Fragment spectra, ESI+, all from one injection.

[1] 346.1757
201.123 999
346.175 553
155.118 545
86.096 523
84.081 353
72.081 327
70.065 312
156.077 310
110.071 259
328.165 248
Best ion formula, uncertain: C18H24N3O4+. Estimated probability 0.70. It comes off at 2.4 min.
Peak assignments: 70.065 = C4H8N+; 72.081 = C4H10N+; 84.081 = C5H10N+; 86.096 = C5H12N+; 110.071 = C5H8N3+; 155.118 = C8H15N2O+ loss of C10H9NO3; 156.077 = C6H10N3O2+ loss of C12H14O2; 201.123 = C9H17N2O3+ loss of C9H7NO; 328.165 = C18H22N3O3+ loss of H2O; 346.175 = precursor
Candidates for C18H23N3O4 [M+H]+, with the chance of each: CC(=O)NC(CCCCNCC(=O)c1c[nH]c2ccccc12)C(=O)O (in silico), p=0.16; not listed, p=0.84

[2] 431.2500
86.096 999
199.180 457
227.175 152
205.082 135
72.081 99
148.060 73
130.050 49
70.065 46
Ion C19H35N4O7+, likely [M+H]+ of C19H34N4O7; structure open. Estimated probability 0.94. It comes off at 2.3 min.
Peak assignments: 70.065 = C4H8N+; 72.081 = C4H10N+; 86.096 = C5H12N+; 130.050 = C5H8NO3+; 148.060 = C5H10NO4+; 199.180 = C11H23N2O+; 205.082 = C7H13N2O5+; 227.175 = C12H23N2O2+

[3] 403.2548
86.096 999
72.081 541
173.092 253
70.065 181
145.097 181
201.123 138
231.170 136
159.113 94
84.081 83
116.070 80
Ion C18H35N4O6+, likely [M+H]+ of C18H34N4O6; structure open. Estimated probability 0.94. It comes off at 2.3 min.
Peak assignments: 70.065 = C4H8N+; 72.081 = C4H10N+; 84.081 = C5H10N+; 86.096 = C5H12N+; 116.070 = C5H10NO2+; 145.097 = C6H13N2O2+; 159.113 = C7H15N2O2+; 173.092 = C7H13N2O3+; 201.123 = C9H17N2O3+; 231.170 = C11H23N2O3+ loss of C7H12N2O3

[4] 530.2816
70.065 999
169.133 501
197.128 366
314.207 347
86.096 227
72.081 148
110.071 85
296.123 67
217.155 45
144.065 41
Ion C23H40N5O9+, likely [M+H]+ of C23H39N5O9; structure open. Class: Polypeptides. Estimated probability 0.94. It comes off at 2.3 min.
Peak assignments: 70.065 = C4H8N+; 72.081 = C4H10N+; 86.096 = C5H12N+; 110.071 = C5H8N3+; 144.065 = C6H10NO3+; 169.133 = C9H17N2O+; 197.128 = C10H17N2O2+; 217.155 = C10H21N2O3+; 314.207 = C15H28N3O4+

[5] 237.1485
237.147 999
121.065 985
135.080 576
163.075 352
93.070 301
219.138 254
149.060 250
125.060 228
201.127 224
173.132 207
Composition C14H21O3+; not identified further. Estimated probability 1.00. It comes off at 2.2 min.
Peak assignments: 93.070 = C7H9+ loss of C7H12O3; 121.065 = C8H9O+ loss of C6H12O2; 125.060 = C7H9O2+ loss of C7H12O; 135.080 = C9H11O+ loss of C5H10O2; 149.060 = C9H9O2+ loss of C5H12O; 163.075 = C10H11O2+ loss of C4H10O; 173.132 = C13H17+ loss of CH2O2 + H2O; 201.127 = C14H17O+ loss of 2 H2O; 219.138 = C14H19O2+ loss of H2O; 237.147 = precursor

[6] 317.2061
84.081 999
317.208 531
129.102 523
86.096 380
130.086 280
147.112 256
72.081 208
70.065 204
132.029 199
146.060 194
Ion C15H29N2O5+, likely [M+H]+ of C15H28N2O5; structure open. Class: Carboxylic acids and derivatives. Estimated probability 0.93. It comes off at 2.2 min.
Peak assignments: 70.065 = C4H8N+; 72.081 = C4H10N+; 84.081 = C5H10N+; 86.096 = C5H12N+; 129.102 = C6H13N2O+ loss of C9H16O4; 130.086 = C6H12NO2+ loss of C9H17NO3; 132.029 = C4H6NO4+ loss of C11H23NO; 146.060 = C9H8NO+ loss of C6H21NO4; 147.112 = C6H15N2O2+ loss of C9H14O3; 317.208 = precursor
Candidates for C15H28N2O5 [M+H]+, with the chance of each: 9-[[(1S)-5-amino-1-carboxypentyl]amino]-9-oxononanoic acid, NCCCCC(NC(=O)CCCCCCCC(=O)O)C(=O)O (in silico), p=0.17; 9-[[(5S)-5-amino-5-carboxypentyl]amino]-9-oxononanoic acid, NC(CCCCNC(=O)CCCCCCCC(=O)O)C(=O)O, p=0.11; not listed, p=0.72

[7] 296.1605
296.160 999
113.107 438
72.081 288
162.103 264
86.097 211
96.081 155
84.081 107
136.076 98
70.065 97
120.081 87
Composition C14H22N3O4+; not identified further. Estimated probability 0.91. It comes off at 2.3 min.
Peak assignments: 70.065 = C4H8N+; 72.081 = C4H10N+; 84.081 = C5H10N+; 86.097 = C5H12N+; 96.081 = C6H10N+; 113.107 = C6H13N2+ loss of C8H9NO4; 120.081 = C8H10N+ loss of C6H12N2O4; 136.076 = C8H10NO+ loss of C6H12N2O3; 162.103 = C9H12N3+ loss of C5H10O4; 296.160 = precursor

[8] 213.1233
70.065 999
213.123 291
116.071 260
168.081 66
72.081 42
Ion C10H17N2O3+, likely [M+H]+ of C10H16N2O3; structure open. Estimated probability 0.95. It comes off at 2.2 min.
Peak assignments: 70.065 = C4H8N+ loss of C6H9NO3; 72.081 = C4H10N+ loss of C6H7NO3; 116.071 = C5H10NO2+ loss of C5H7NO; 213.123 = precursor
Candidates for C10H16N2O3 [M+H]+, with the chance of each: Pro-Pro, O=C(O)C1CCCN1C(=O)C1CCCN1, p=0.60; not listed, p=0.40

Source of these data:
Sample origin: Homo sapiens
Instrument: Q Exactive
Preparation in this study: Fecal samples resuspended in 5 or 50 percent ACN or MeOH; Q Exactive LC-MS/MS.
Run details: material: feces; extract: 50% methanol
Dataset: Fecal characterization test dataset
